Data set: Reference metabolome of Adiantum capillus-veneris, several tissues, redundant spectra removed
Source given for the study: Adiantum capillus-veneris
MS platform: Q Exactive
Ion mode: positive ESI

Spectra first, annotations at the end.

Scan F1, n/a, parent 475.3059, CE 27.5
147.0442	1.000 C9H7O2+,
119.0495	0.197 C8H7O+,
91.0548	0.076 C7H7+,
475.3070	0.031 C28H43O6+ precursor,
236.1496	0.029,
165.0550	0.026,
55.0552	0.022,
69.0707	0.021,
81.0706	0.021,
95.0861	0.020
Scan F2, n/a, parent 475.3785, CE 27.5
95.0861	1.000 C7H11+,
81.0706	0.743 C6H9+,
109.1016	0.540 C8H13+,
137.1327	0.470 C10H17+,
123.1171	0.467 C9H15+,
107.0860	0.455 C8H11+,
121.1015	0.429 C9H13+,
429.3731	0.421,
69.0707	0.335 C5H9+,
93.0704	0.303 C7H9+,
135.1168	0.270 C10H15+,
149.1326	0.266 C11H17+,
67.0550	0.245 C5H7+,
475.3788	0.204 C30H51O4+ precursor,
83.0862	0.193 C6H11+,
163.1485	0.186 C12H19+,
205.1952	0.174 C15H25+,
119.0858	0.168 C9H11+,
251.0467	0.166,
57.0707	0.165 C4H9+,
55.0551	0.157 C4H7+,
105.0703	0.134 C8H9+,
133.1014	0.132 C10H13+,
79.0550	0.126 C6H7+,
363.1709	0.126,
97.1016	0.122,
191.1795	0.120 C14H23+,
147.1167	0.119 C11H15+
Scan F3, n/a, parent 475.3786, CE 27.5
165.0912	1.000 C10H13O2+,
107.0861	0.214 C8H11+,
109.1016	0.210 C8H13+,
95.0861	0.202 C7H11+,
161.1326	0.184 C12H17+,
121.1015	0.183 C9H13+,
85.0655	0.174,
81.0706	0.172 C6H9+,
93.0705	0.138 C7H9+,
119.0858	0.130 C9H11+,
135.1169	0.122 C10H15+,
67.0551	0.115 C5H7+,
137.0963	0.112,
105.0703	0.104 C8H9+,
133.1014	0.100 C10H13+,
69.0707	0.075 C5H9+,
149.1327	0.073 C11H17+,
79.0550	0.066 C6H7+,
123.1172	0.065 C9H15+,
147.1169	0.064 C11H15+,
163.1486	0.064 C12H19+,
91.0548	0.059 C7H7+,
71.0500	0.058,
153.1273	0.056,
55.0551	0.055 C4H7+,
159.1168	0.055 C12H15+,
205.1229	0.055 C13H17O2+,
149.0964	0.049
Scan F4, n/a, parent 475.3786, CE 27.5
107.0860	1.000 C8H11+,
135.1170	0.851 C10H15+,
161.1327	0.815 C12H17+,
121.1016	0.756 C9H13+,
85.0655	0.754,
93.0705	0.712 C7H9+,
95.0862	0.712 C7H11+,
109.1016	0.646 C8H13+,
81.0706	0.566 C6H9+,
119.0859	0.525 C9H11+,
105.0704	0.431 C8H9+,
133.1015	0.393 C10H13+,
165.0912	0.392 C10H13O2+,
79.0550	0.362 C6H7+,
149.1327	0.331 C11H17+,
123.1172	0.303 C9H15+,
67.0551	0.297 C5H7+,
147.1169	0.282 C11H15+,
91.0548	0.263 C7H7+,
69.0707	0.256 C5H9+,
163.1482	0.243 C12H19+,
153.1273	0.230,
209.1538	0.229 C13H21O2+,
71.0500	0.215,
159.1173	0.177 C12H15+,
175.1482	0.174 C13H19+,
457.3712	0.168,
55.0551	0.158 C4H7+
Scan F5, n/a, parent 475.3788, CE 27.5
439.3583	1.000 C30H47O2+ (loss of 2 H2O),
95.0861	0.955 C7H11+,
81.0704	0.622 C6H9+,
251.0476	0.555,
123.1170	0.478 C9H15+,
57.0708	0.444 C4H9+,
137.1331	0.433 C10H17+,
363.1703	0.433,
69.0707	0.411 C5H9+,
109.1017	0.366 C8H13+,
191.1800	0.333 C14H23+,
67.0549	0.322 C5H7+,
207.1384	0.300 C13H19O2+,
93.0703	0.289 C7H9+,
119.0857	0.289 C9H11+,
121.1016	0.289 C9H13+,
107.0860	0.278 C8H11+,
393.3519	0.278,
105.0706	0.267 C8H9+,
135.1170	0.267 C10H15+,
217.1954	0.255 C16H25+,
83.0865	0.233 C6H11+,
147.1169	0.222 C11H15+,
91.0547	0.211 C7H7+,
133.1014	0.211 C10H13+,
121.0652	0.189,
149.1332	0.178 C11H17+,
55.0550	0.167 C4H7+
Scan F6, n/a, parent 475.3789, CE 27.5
107.0860	1.000 C8H11+,
121.1015	0.970 C9H13+,
85.0655	0.880 C5H9O+,
95.0861	0.862 C7H11+,
161.1327	0.826 C12H17+,
109.1016	0.799 C8H13+,
81.0706	0.685 C6H9+,
93.0705	0.658 C7H9+,
135.1170	0.627 C10H15+,
105.0703	0.545 C8H9+,
119.0858	0.538 C9H11+,
133.1014	0.447 C10H13+,
67.0551	0.431 C5H7+,
149.1326	0.384 C11H17+,
91.0549	0.353 C7H7+,
79.0550	0.347 C6H7+,
147.1168	0.337 C11H15+,
159.1171	0.310 C12H15+,
69.0708	0.304 C5H9+,
163.1484	0.299 C12H19+,
123.1171	0.292 C9H15+,
71.0500	0.274 C4H7O+,
55.0551	0.242 C4H7+,
153.1275	0.231 C10H17O+,
175.1483	0.229 C13H19+,
97.0653	0.215 C6H9O+,
137.1324	0.193 C10H17+,
457.3703	0.189
Scan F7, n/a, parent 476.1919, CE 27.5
84.0815	1.000 C5H10N+,
432.2021	0.374 C23H30NO7+ (loss of CO2),
227.0704	0.278 C14H11O3+,
414.1924	0.243 C23H28NO6+ (loss of CH2O3),
204.1021	0.190 C12H14NO2+,
458.1814	0.181 C24H28NO8+ (loss of H2O),
176.0707	0.159 C10H10NO2+,
205.1100	0.145 C12H15NO2+•,
414.1521	0.135,
476.1926	0.134 C24H30NO9+ precursor,
126.0916	0.119 C7H12NO+,
197.0600	0.117 C13H9O2+,
215.0704	0.094 C13H11O3+,
73.0292	0.071 C3H5O2+,
98.0605	0.069 C5H8NO+,
114.0916	0.065 C6H12NO+,
370.1648	0.063 C21H24NO5+,
249.1361	0.042,
206.1180	0.039,
70.0660	0.037,
248.1276	0.031,
331.0826	0.027,
98.0969	0.025,
177.0914	0.025,
226.0630	0.024,
55.0187	0.021,
56.0503	0.021,
151.0632	0.020
Scan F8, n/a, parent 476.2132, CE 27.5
133.1014	1.000 C10H13+,
105.0704	0.854 C8H9+,
119.0859	0.771 C9H11+,
175.1483	0.715 C13H19+,
91.0549	0.667 C7H7+,
422.2904	0.565,
440.3013	0.493,
93.0705	0.353 C7H9+,
135.1170	0.346 C10H15+,
81.0706	0.340 C6H9+,
175.1123	0.304 C12H15O+,
79.0549	0.283 C6H7+,
193.1225	0.279 C12H17O2+,
95.0861	0.273 C7H11+,
107.0860	0.269 C8H11+,
147.1171	0.195 C11H15+,
60.0452	0.172,
67.0551	0.164 C5H7+,
154.0864	0.158 C8H12NO2+,
131.0856	0.140 C10H11+,
69.0707	0.139 C5H9+,
85.0291	0.121 C4H5O2+,
129.0702	0.119 C10H9+,
55.0552	0.106 C4H7+,
94.0655	0.095,
105.0188	0.094 C3H5O4+,
458.3116	0.093,
97.0292	0.084 C5H5O2+
Scan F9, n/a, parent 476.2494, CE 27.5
175.1483	1.000 C13H19+,
119.0858	0.293 C9H11+,
133.1013	0.196 C10H13+,
105.0703	0.132 C8H9+,
81.0706	0.108 C6H9+,
95.0861	0.100 C7H11+,
91.0548	0.055 C7H7+,
107.0860	0.055 C8H11+,
93.0705	0.041 C7H9+,
147.1168	0.036,
422.2896	0.030,
69.0707	0.025,
135.1169	0.025,
79.0549	0.024,
176.1517	0.020
Scan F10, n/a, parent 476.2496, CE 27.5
175.1483	1.000 C13H19+,
133.1013	0.855 C10H13+,
105.0704	0.714 C8H9+,
119.0859	0.660 C9H11+,
135.1170	0.424 C10H15+,
107.0860	0.302 C8H11+,
91.0549	0.289 C7H7+,
95.0861	0.287 C7H11+,
93.0705	0.262 C7H9+,
422.2902	0.252,
440.3007	0.238,
81.0706	0.224 C6H9+,
79.0550	0.186 C6H7+,
147.1171	0.100 C11H15+,
193.1587	0.096 C13H21O+,
67.0551	0.090 C5H7+,
69.0707	0.090 C5H9+,
60.0453	0.088,
85.0291	0.083 C4H5O2+,
175.1134	0.083,
105.0186	0.079 C3H5O4+,
193.1222	0.076 C12H17O2+,
137.0965	0.071 C9H13O+,
154.0863	0.070 C8H12NO2+,
121.1016	0.067 C9H13+,
99.0808	0.065 C6H11O+,
127.0393	0.064 C6H7O3+,
131.0858	0.063 C10H11+
Scan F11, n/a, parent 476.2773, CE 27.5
335.2582	1.000 C21H35O3+,
62.0609	0.365 C2H8NO+,
67.0551	0.361 C5H7+,
81.0706	0.326 C6H9+,
93.0705	0.291 C7H9+,
95.0862	0.243 C7H11+,
79.0550	0.240 C6H7+,
91.0549	0.149 C7H7+,
107.0860	0.121 C8H11+,
304.2634	0.119 C20H34NO+,
98.9847	0.118 H4O4P+,
55.0551	0.116 C4H7+,
69.0708	0.101 C5H9+,
121.1015	0.094 C9H13+,
109.1016	0.089 C8H13+,
105.0705	0.083 C8H9+,
133.1016	0.075 C10H13+,
119.0859	0.065 C9H11+,
57.0344	0.054 C3H5O+,
83.0863	0.052 C6H11+,
261.2219	0.050 C18H29O+,
216.0638	0.045 C5H15NO6P+,
145.1013	0.042 C11H13+,
59.0500	0.040 C3H7O+,
131.0858	0.040 C10H11+,
198.0518	0.036,
135.1169	0.035,
149.1319	0.035
Scan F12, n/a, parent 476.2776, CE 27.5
335.2581	1.000 C21H35O3+,
62.0609	0.423 C2H8NO+,
93.0705	0.313 C7H9+,
81.0705	0.300 C6H9+,
67.0551	0.299 C5H7+,
79.0550	0.277 C6H7+,
95.0861	0.228 C7H11+,
91.0548	0.175 C7H7+,
107.0860	0.145 C8H11+,
121.1016	0.114 C9H13+,
98.9847	0.104 H4O4P+,
105.0704	0.099 C8H9+,
261.2216	0.093 C18H29O+,
69.0707	0.091 C5H9+,
55.0552	0.086 C4H7+,
163.1484	0.079 C12H19+,
243.2117	0.078 C18H27+,
304.2644	0.077 C20H34NO+,
109.1017	0.071 C8H13+,
119.0861	0.071 C9H11+,
131.0855	0.068 C10H11+,
133.1013	0.054 C10H13+,
83.0862	0.053 C6H11+,
57.0343	0.045 C3H5O+,
135.1169	0.044 C10H15+,
145.1013	0.044 C11H13+,
159.1171	0.044 C12H15+,
173.1328	0.041 C13H17+
Scan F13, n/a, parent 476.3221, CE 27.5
422.2902	1.000 C24H40NO5+ (loss of 3 H2O),
154.0863	0.857 C8H12NO2+,
440.3008	0.747 C24H42NO6+ (loss of 2 H2O),
91.0549	0.570 C7H7+,
81.0706	0.368 C6H9+,
94.0657	0.349 C6H8N+,
142.0864	0.331 C7H12NO2+,
60.0453	0.250 C2H6NO+,
82.0659	0.222 C5H8N+,
67.0551	0.201 C5H7+,
108.0813	0.200 C7H10N+,
172.0972	0.185 C8H14NO3+,
79.0549	0.183 C6H7+,
133.1016	0.178 C10H13+,
93.0705	0.177 C7H9+,
458.3107	0.162,
105.0704	0.151 C8H9+,
119.0859	0.135 C9H11+,
136.0760	0.135 C8H10NO+,
137.0598	0.132 C8H9O2+,
124.0759	0.119 C7H10NO+,
404.2789	0.114,
95.0862	0.111 C7H11+,
193.1223	0.109 C12H17O2+,
175.1121	0.098 C12H15O+,
109.0651	0.096 C7H9O+,
95.0498	0.095 C6H7O+,
109.1015	0.089 C8H13+
Scan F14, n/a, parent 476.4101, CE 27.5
95.0861	1.000 C7H11+,
81.0706	0.836 C6H9+,
119.0859	0.667 C9H11+,
121.1014	0.603 C9H13+,
459.3840	0.601 C30H51O3+ (loss of NH3),
107.0860	0.590 C8H11+,
109.1015	0.509 C8H13+,
338.2607	0.509,
105.0704	0.506 C8H9+,
145.1013	0.504 C11H13+,
123.1172	0.469 C9H15+,
93.0704	0.467 C7H9+,
133.1013	0.439 C10H13+,
69.0706	0.435 C5H9+,
147.1170	0.370 C11H15+,
135.1169	0.364 C10H15+,
67.0552	0.340 C5H7+,
159.1166	0.336 C12H15+,
175.1488	0.333 C13H19+,
137.1325	0.321 C10H17+,
441.3787	0.311,
157.1022	0.297 C12H13+,
345.3153	0.277 C24H41O+,
149.1329	0.272 C11H17+,
173.1323	0.270 C13H17+,
91.0546	0.267 C7H7+,
171.1173	0.257 C13H15+,
430.3767	0.251
Scan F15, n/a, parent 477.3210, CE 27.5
477.3210	1.000 C28H45O6+ precursor,
79.0549	0.949 C6H7+,
55.0551	0.915 C4H7+,
97.1017	0.896 C7H13+,
125.0963	0.798 C8H13O+,
93.0704	0.792 C7H9+,
67.0551	0.716 C5H7+,
189.1121	0.704 C9H17O4+,
81.0706	0.690 C6H9+,
227.1277	0.528 C12H19O4+,
107.0860	0.504 C8H11+,
121.1014	0.480 C9H13+,
83.0862	0.470 C6H11+,
91.0548	0.410 C7H7+,
95.0861	0.318 C7H11+,
105.0703	0.281 C8H9+,
233.1900	0.263 C16H25O+,
215.1793	0.219 C16H23+,
135.1168	0.210 C10H15+,
245.1381	0.196 C12H21O5+,
69.0706	0.194 C5H9+,
133.1013	0.189 C10H13+,
109.1016	0.178 C8H13+,
119.0857	0.164 C9H11+,
131.0858	0.162 C10H11+,
159.1170	0.132 C12H15+,
117.0702	0.131 C9H9+,
145.1017	0.117 C11H13+
Scan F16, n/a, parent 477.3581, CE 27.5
165.0912	1.000 C10H13O2+,
137.0962	0.112 C9H13O+,
67.0551	0.073 C5H7+,
109.1016	0.066 C8H13+,
79.0549	0.059 C6H7+,
81.0706	0.054 C6H9+,
105.0704	0.047 C8H9+,
91.0548	0.043 C7H7+,
93.0705	0.041 C7H9+,
107.0861	0.038,
95.0861	0.036,
119.0859	0.036,
55.0551	0.026,
69.0706	0.026,
122.0731	0.022
Scan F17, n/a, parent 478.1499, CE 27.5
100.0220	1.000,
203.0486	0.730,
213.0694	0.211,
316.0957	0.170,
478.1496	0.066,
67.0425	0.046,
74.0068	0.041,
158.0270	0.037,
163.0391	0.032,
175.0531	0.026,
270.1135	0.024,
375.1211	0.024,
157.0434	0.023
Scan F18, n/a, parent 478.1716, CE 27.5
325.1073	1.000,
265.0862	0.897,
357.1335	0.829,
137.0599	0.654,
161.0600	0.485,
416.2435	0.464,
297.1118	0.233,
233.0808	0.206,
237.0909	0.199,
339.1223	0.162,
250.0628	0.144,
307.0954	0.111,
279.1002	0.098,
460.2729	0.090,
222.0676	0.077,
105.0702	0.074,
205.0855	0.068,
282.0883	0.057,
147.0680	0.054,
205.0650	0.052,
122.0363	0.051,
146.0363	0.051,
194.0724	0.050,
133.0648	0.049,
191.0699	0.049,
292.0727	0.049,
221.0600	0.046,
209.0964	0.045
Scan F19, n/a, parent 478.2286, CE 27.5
81.0706	1.000 C6H9+,
195.1381	0.486 C12H19O2+,
135.1169	0.404 C10H15+,
85.0291	0.260 C4H5O2+,
105.0186	0.255 C3H5O4+,
177.1274	0.238 C12H17O+,
127.0392	0.222 C6H7O3+,
93.0705	0.219 C7H9+,
107.0860	0.139 C8H11+,
87.0083	0.134 C3H3O3+,
79.0549	0.129 C6H7+,
159.1169	0.129 C12H15+,
97.0289	0.124 C5H5O2+,
95.0860	0.122 C7H11+,
145.0496	0.117 C6H9O4+,
69.0343	0.099 C4H5O+,
231.0496	0.096 C9H11O7+,
109.0287	0.091 C6H5O2+,
133.1015	0.090 C10H13+,
91.0547	0.089 C7H7+,
85.0652	0.082 C5H9O+,
149.1327	0.069 C11H17+,
69.9993	0.063,
81.0342	0.060 C5H5O+,
249.0608	0.055 C9H13O8+,
105.0703	0.051 C8H9+,
99.0444	0.046 C5H7O2+,
121.1012	0.045 C9H13+
Scan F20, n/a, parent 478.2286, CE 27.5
81.0706	1.000 C6H9+,
195.1380	0.540 C12H19O2+,
135.1170	0.527 C10H15+,
177.1273	0.294 C12H17O+,
416.2432	0.290,
93.0704	0.233 C7H9+,
85.0291	0.219 C4H5O2+,
127.0391	0.197 C6H7O3+,
107.0861	0.179 C8H11+,
137.0596	0.144 C8H9O2+,
105.0186	0.142 C3H5O4+,
95.0861	0.140 C7H11+,
159.1168	0.140 C12H15+,
79.0549	0.139 C6H7+,
97.0288	0.136 C5H5O2+,
91.0547	0.128 C7H7+,
81.0341	0.125 C5H5O+,
460.2696	0.122,
133.1014	0.110 C10H13+,
87.0085	0.091 C3H3O3+,
145.0498	0.087 C6H9O4+,
105.0705	0.086 C8H9+,
119.0854	0.086 C9H11+,
55.0551	0.085 C4H7+,
99.0444	0.080 C5H7O2+,
67.0553	0.079 C5H7+,
69.0342	0.071 C4H5O+,
121.0647	0.071 C8H9O+

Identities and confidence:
F1 (475.3059): Composition C28H43O6+; not identified further. Likely class: Cinnamic acids and derivatives. Estimated probability 1.00.
F2 (475.3785): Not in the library, but it fragments like Dipterocarpol (CC(C)=CCCC(C)(O)C1CCC2(C)C1CCC1C3(C)CCC(=O)C(C)(C)C3CCC12C) offset by +31.9898 = +O2. So [M+H]+ of C30H50O4. Reads as two more oxygens. Treat the relationship as a lead only.
F3 (475.3786): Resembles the [M+H-H2O]+ spectrum of Protopanaxadiol (CC(C)=CCCC(C)(O)C1CCC2(C)C1C(O)CC1C3(C)CCC(O)C(C)(C)C3CCC12C, m/z 443.3884); the precursor differs by +O2. Ion formula C30H51O4+. Suggests two more oxygens. The link is tentative.
F4 (475.3786): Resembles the [M+H-H2O]+ spectrum of Protopanaxadiol (CC(C)=CCCC(C)(O)C1CCC2(C)C1C(O)CC1C3(C)CCC(O)C(C)(C)C3CCC12C, m/z 443.3884); the precursor differs by +O2. That gives C30H51O4+. Reads as two more oxygens. The link is tentative.
F5 (475.3788): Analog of Dipterocarpol (CC(C)=CCCC(C)(O)C1CCC2(C)C1CCC1C3(C)CCC(=O)C(C)(C)C3CCC12C); mass difference +31.9898, +O2. Ion C30H51O4+, neutral C30H50O4. Treat the relationship as a lead only.
F6 (475.3789): Composition C30H51O4+; not identified further. Likely class: Prenol lipids.
F7 (476.1919): Ion formula probably C24H30NO9+. Estimated probability 0.83.
F8 (476.2132): C21H34NO11+; most likely C21H30O11 as [M+NH4]+. No structure assigned. Estimated probability 0.94.
F9 (476.2494): C22H38NO10+; most likely C22H34O10 as [M+NH4]+. No structure assigned. Likely class: Prenol lipids.
F10 (476.2496): C22H38NO10+; most likely C22H34O10 as [M+NH4]+. No structure assigned. Estimated probability 0.94.
F11 (476.2773): Fragments are those of a lysophosphatidylethanolamine. Mass fits LPE 18:3, C23H42NO7P, as [M+H]+.
F12 (476.2776): LPE 18:3, C23H42NO7P, [M+H]+; lysophosphatidylethanolamine by its class-specific fragments.
F13 (476.3221): C24H46NO8+; most likely C24H45NO8 as [M+H]+. No structure assigned. Estimated probability 0.93.
F14 (476.4101): Composition C30H54NO3+; not identified further.
F15 (477.3210): Composition C28H45O6+; not identified further. Estimated probability 0.99.
F16 (477.3581): Composition C29H49O5+; not identified further. Likely class: Prenol lipids.
F17 (478.1499): No annotation.
F18 (478.1716): Unknown.
F19 (478.2286): C21H36NO11+; most likely C21H32O11 as [M+NH4]+. No structure assigned. Estimated probability 0.97.
F20 (478.2286): C21H36NO11+; most likely C21H32O11 as [M+NH4]+. No structure assigned.
